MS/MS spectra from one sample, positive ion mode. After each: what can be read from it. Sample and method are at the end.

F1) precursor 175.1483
(147.117 999) (C11H15+ (C2H4 lost))
(175.148 861) (precursor)
(119.086 856) (C9H11+ (C4H8 lost))
(133.101 374) (C10H13+ (C3H6 lost))
(105.070 163) (C8H9+ (C5H10 lost))
(131.086 133) (C10H11+ (C3H8 lost))
(88.022 88)
(130.032 87)
(91.054 76) (C7H7+ (C6H12 lost))
Which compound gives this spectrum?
Composition C13H19+; not identified further. (p = 1.00). RT = 19.2 min

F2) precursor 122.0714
(122.072 999) (precursor)
(81.045 301) (C4H5N2+ (C2H3N lost))
(54.034 130) (C3H4N+ (C3H4N2 lost))
(95.060 115) (C5H7N2+ (HCN lost))
(82.053 102)
(60.024 70)
(57.011 59)
What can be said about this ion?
Composition C6H8N3+; not identified further. (p = 1.00). RT = 19.4 min

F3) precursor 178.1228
(178.123 999) (precursor)
(91.054 519) (C7H7+ (C4H9NO lost))
(119.049 453) (C8H7O+ (C3H9N lost))
(58.066 208) (C3H8N+ (C8H8O lost))
(88.022 54)
What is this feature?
Composition C11H16NO+; not identified further. (p = 1.00). RT = 19.2 min.
Candidates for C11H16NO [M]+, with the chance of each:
trimethyl(phenacyl)azanium, C[N+](C)(C)CC(=O)c1ccccc1: 45%
(4-formylphenyl)methyl-trimethylazanium, C[N+](C)(C)Cc1ccc(C=O)cc1: 7%
trimethyl-(2-oxo-1-phenylethyl)azanium, C[N+](C)(C)C(C=O)c1ccccc1: 4%
something else: 44%

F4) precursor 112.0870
(112.087 999) (precursor)
(70.065 179) (C4H8N+ (CH2N2 lost))
(71.061 104) (C3H7N2+ (C2H3N lost))
(85.076 93) (C4H9N2+ (HCN lost))
(95.061 78) (C5H7N2+ (NH3 lost))
(89.002 71)
(98.007 31)
(54.034 19) (C3H4N+ (C2H6N2 lost))
(51.024 11) (C4H3+ (CH7N3 lost))
(51.928 11)
Annotation?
Composition C5H10N3+; not identified further. Class: Azoles. (p = 1.00). RT = 19.6 min

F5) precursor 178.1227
(178.123 999) (precursor)
(91.054 518) (C7H7+ (C4H9NO lost))
(119.049 450) (C8H7O+ (C3H9N lost))
(58.066 206) (C3H8N+ (C8H8O lost))
(88.022 91)
(137.082 81)
(110.071 70)
(136.087 66)
(95.060 44)
(96.081 23) (C6H10N+ (C5H6O lost))
Annotation?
Composition C11H16NO+; not identified further. (p = 1.00). RT = 19.8 min.
Candidates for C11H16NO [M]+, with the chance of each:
trimethyl(phenacyl)azanium, C[N+](C)(C)CC(=O)c1ccccc1: 45%
(4-formylphenyl)methyl-trimethylazanium, C[N+](C)(C)Cc1ccc(C=O)cc1: 7%
trimethyl-(2-oxo-1-phenylethyl)azanium, C[N+](C)(C)C(C=O)c1ccccc1: 4%
something else: 44%

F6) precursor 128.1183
(111.092 999) (C6H11N2+ (NH3 lost))
(70.065 714) (C4H8N+ (C2H6N2 lost))
(86.060 253)
(58.065 140) (C3H8N+ (C3H6N2 lost))
(85.076 104) (C4H9N2+ (C2H5N lost))
(105.073 103)
(59.061 102) (C2H7N2+ (C4H7N lost))
(128.118 82) (precursor)
(85.040 69)
(109.856 63)
Best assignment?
C6H14N3+; most likely C6H13N3 as [M+H]+. No structure assigned. (p = 0.90). RT = 19.5 min.
Candidates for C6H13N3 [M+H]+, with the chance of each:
2-(2-methyl-4,5-dihydroimidazol-1-yl)ethanamine, CC1=NCCN1CCN: 23%
(2-methyl-1,4,5,6-tetrahydropyrimidin-6-yl)methanamine, CC1=NCCC(CN)N1: 6%
2,6-dimethyl-1,4,5,6-tetrahydropyrimidin-4-amine, CC1=NC(N)CC(C)N1: 4%
something else: 67%

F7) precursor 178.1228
(178.123 999) (precursor)
(91.054 521) (C7H7+ (C4H9NO lost))
(119.049 469) (C8H7O+ (C3H9N lost))
(58.066 244) (C3H8N+ (C8H8O lost))
(110.071 77)
(137.082 69)
(87.948 59)
(101.109 54)
(115.025 53)
Identity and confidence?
Composition C11H16NO+; not identified further. (p = 1.00). RT = 19.5 min.
Candidates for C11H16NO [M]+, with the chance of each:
trimethyl(phenacyl)azanium, C[N+](C)(C)CC(=O)c1ccccc1: 45%
(4-formylphenyl)methyl-trimethylazanium, C[N+](C)(C)Cc1ccc(C=O)cc1: 7%
trimethyl-(2-oxo-1-phenylethyl)azanium, C[N+](C)(C)C(C=O)c1ccccc1: 4%
something else: 44%

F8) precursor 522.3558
(184.074 999) (C5H15NO4P+)
(522.355 711) (precursor)
(86.097 440) (C5H12N+)
(125.000 302) (C2H6O4P+)
(60.081 64) (C3H10N+)
(504.347 53) (C26H51NO6P+ (H2O lost))
Which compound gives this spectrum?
Lipid: LPC 18:1 (C26H52NO7P, [M+H]+). RT = 19.1 min

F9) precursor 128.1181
(111.092 999) (C6H11N2+ (NH3 lost))
(70.065 614) (C4H8N+ (C2H6N2 lost))
(85.076 277) (C4H9N2+ (C2H5N lost))
(128.118 188) (precursor)
(86.060 170)
(58.066 168) (C3H8N+ (C3H6N2 lost))
(77.042 108)
(59.061 88) (C2H7N2+ (C4H7N lost))
(87.092 76) (C4H11N2+ (C2H3N lost))
(85.040 68)
(100.087 48) (C4H10N3+ (C2H4 lost))
(105.073 44)
Identity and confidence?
C6H14N3+; most likely C6H13N3 as [M+H]+. No structure assigned. (p = 0.89). RT = 19.7 min.
Candidates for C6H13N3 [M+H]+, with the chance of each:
2-(2-methyl-4,5-dihydroimidazol-1-yl)ethanamine, CC1=NCCN1CCN: 23%
(2-methyl-1,4,5,6-tetrahydropyrimidin-6-yl)methanamine, CC1=NCCC(CN)N1: 6%
2,6-dimethyl-1,4,5,6-tetrahydropyrimidin-4-amine, CC1=NC(N)CC(C)N1: 4%
something else: 67%

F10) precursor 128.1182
(111.092 999) (C6H11N2+ (NH3 lost))
(70.065 660) (C4H8N+ (C2H6N2 lost))
(85.076 272) (C4H9N2+ (C2H5N lost))
(86.060 205)
(58.066 157) (C3H8N+ (C3H6N2 lost))
(128.118 157) (precursor)
(85.040 93)
(77.042 83)
(100.087 79) (C4H10N3+ (C2H4 lost))
(59.061 75) (C2H7N2+ (C4H7N lost))
(87.092 69) (C4H11N2+ (C2H3N lost))
(105.073 45)
Annotation?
C6H14N3+; most likely C6H13N3 as [M+H]+. No structure assigned. (p = 0.89). RT = 19.8 min.
Candidates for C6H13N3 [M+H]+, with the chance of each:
2-(2-methyl-4,5-dihydroimidazol-1-yl)ethanamine, CC1=NCCN1CCN: 23%
(2-methyl-1,4,5,6-tetrahydropyrimidin-6-yl)methanamine, CC1=NCCC(CN)N1: 6%
2,6-dimethyl-1,4,5,6-tetrahydropyrimidin-4-amine, CC1=NC(N)CC(C)N1: 4%
something else: 67%

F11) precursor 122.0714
(122.072 999) (precursor)
(95.061 140) (C5H7N2+ (HCN lost))
(81.045 122) (C4H5N2+ (C2H3N lost))
(90.019 62)
(54.034 60) (C3H4N+ (C3H4N2 lost))
(59.937 56)
(77.896 55)
Best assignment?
Composition C6H8N3+; not identified further. (p = 1.00). RT = 19.9 min

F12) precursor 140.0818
(58.029 999) (C2H4NO+ (C4H6N2 lost))
(98.071 272) (C4H8N3+ (C2H2O lost))
(99.056 233) (C4H7N2O+ (C2H3N lost))
(140.082 204) (precursor)
(122.071 127) (C6H8N3+ (H2O lost))
(57.045 68) (C2H5N2+ (C4H5NO lost))
(116.972 53)
(56.050 50) (C3H6N+ (C3H4N2O lost))
Identity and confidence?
Composition C6H10N3O+; not identified further. (p = 1.00). RT = 19.9 min

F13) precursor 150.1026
(150.103 999) (precursor)
(109.077 466) (C6H9N2+ (C2H3N lost))
(68.050 144) (C4H6N+ (C4H6N2 lost))
(110.084 66)
(73.075 28)
(58.076 26)
What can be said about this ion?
Composition C8H12N3+; not identified further. Class: Azoles. (p = 1.00). RT = 19.8 min

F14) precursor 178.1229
(178.122 999) (precursor)
(119.049 602) (C8H7O+ (C3H9N lost))
(91.054 480) (C7H7+ (C4H9NO lost))
(58.066 228) (C3H8N+ (C8H8O lost))
(136.088 99)
(68.890 59)
(80.012 54)
(86.924 51)
(52.932 50)
Best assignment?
Composition C11H16NO+; not identified further. (p = 1.00). RT = 19.7 min.
Candidates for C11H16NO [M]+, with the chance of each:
(3-formylphenyl)methyl-trimethylazanium, C[N+](C)(C)Cc1cccc(C=O)c1: 17%
(2-formylphenyl)methyl-trimethylazanium, C[N+](C)(C)Cc1ccccc1C=O: 17%
trimethyl(phenacyl)azanium, C[N+](C)(C)CC(=O)c1ccccc1: 16%
(4-formylphenyl)methyl-trimethylazanium, C[N+](C)(C)Cc1ccc(C=O)cc1: 4%
something else: 46%

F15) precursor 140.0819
(58.029 999) (C2H4NO+ (C4H6N2 lost))
(140.082 477) (precursor)
(99.056 387) (C4H7N2O+ (C2H3N lost))
(98.072 306) (C4H8N3+ (C2H2O lost))
(116.972 193)
(122.072 176) (C6H8N3+ (H2O lost))
(57.935 86)
(57.045 44) (C2H5N2+ (C4H5NO lost))
What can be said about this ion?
Composition C6H10N3O+; not identified further. (p = 1.00). RT = 19.6 min

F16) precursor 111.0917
(111.092 999) (precursor)
(70.065 270) (C4H8N+ (C2H3N lost))
(88.004 117)
(97.010 63)
(68.050 35) (C4H6N+ (C2H5N lost))
(83.061 18) (C4H7N2+ (C2H4 lost))
(82.966 17)
(84.081 17) (C5H10N+ (HCN lost))
(101.881 16)
(65.888 15)
Identity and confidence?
Composition C6H11N2+; not identified further. (p = 1.00). RT = 19.8 min

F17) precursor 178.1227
(178.123 999) (precursor)
(91.054 488) (C7H7+ (C4H9NO lost))
(119.049 461) (C8H7O+ (C3H9N lost))
(58.066 216) (C3H8N+ (C8H8O lost))
(88.022 67)
(137.082 60)
(59.073 20)
Best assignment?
Composition C11H16NO+; not identified further. (p = 1.00). RT = 19.4 min.
Candidates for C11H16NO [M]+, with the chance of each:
trimethyl(phenacyl)azanium, C[N+](C)(C)CC(=O)c1ccccc1: 45%
(4-formylphenyl)methyl-trimethylazanium, C[N+](C)(C)Cc1ccc(C=O)cc1: 7%
trimethyl-(2-oxo-1-phenylethyl)azanium, C[N+](C)(C)C(C=O)c1ccccc1: 4%
something else: 44%

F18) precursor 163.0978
(163.098 999) (precursor)
(54.034 970) (C3H4N+ (C5H7N3 lost))
(81.045 753) (C4H5N2+ (C4H6N2 lost))
(122.071 528) (C6H8N3+ (C2H3N lost))
(82.053 493)
(123.079 479) (C6H9N3+•)
(95.061 171) (C5H7N2+ (C3H4N2 lost))
(136.087 159) (C7H10N3+ (HCN lost))
(140.082 155)
(146.071 51) (C8H8N3+ (NH3 lost))
(83.060 46) (C4H7N2+ (C4H4N2 lost))
(121.076 41) (C7H9N2+ (CH2N2 lost))
(98.071 40) (C4H8N3+ (C4H3N lost))
Best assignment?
Composition C8H11N4+; not identified further. (p = 1.00). RT = 19.8 min

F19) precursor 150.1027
(150.103 999) (precursor)
(109.076 621) (C6H9N2+ (C2H3N lost))
(68.050 103) (C4H6N+ (C4H6N2 lost))
(113.908 54)
(120.095 50)
(95.856 49)
(66.096 47)
What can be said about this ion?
Composition C8H12N3+; not identified further. (p = 0.99). RT = 19.5 min

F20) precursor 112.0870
(112.087 999) (precursor)
(70.065 245) (C4H8N+ (CH2N2 lost))
(85.076 146) (C4H9N2+ (HCN lost))
(89.002 136)
(95.061 54) (C5H7N2+ (NH3 lost))
(71.061 53) (C3H7N2+ (C2H3N lost))
(83.086 34)
What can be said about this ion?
C5H10N3+; most likely C5H9N3 as [M+H]+. No structure assigned. Class: Azoles. (p = 0.95). RT = 19.3 min.
Candidates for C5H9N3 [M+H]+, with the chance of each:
4,5-dimethyl-1H-imidazol-2-amine, Cc1nc(N)[nH]c1C: 25%
3,5-dimethyl-4H-imidazol-2-imine, CC1=NC(=N)N(C)C1: 5%
4-methyl-1,4-dihydropyrimidin-2-amine, CC1C=CNC(N)=N1: 4%
something else: 66%

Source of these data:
Sample origin: Eurotium cristatum
Study: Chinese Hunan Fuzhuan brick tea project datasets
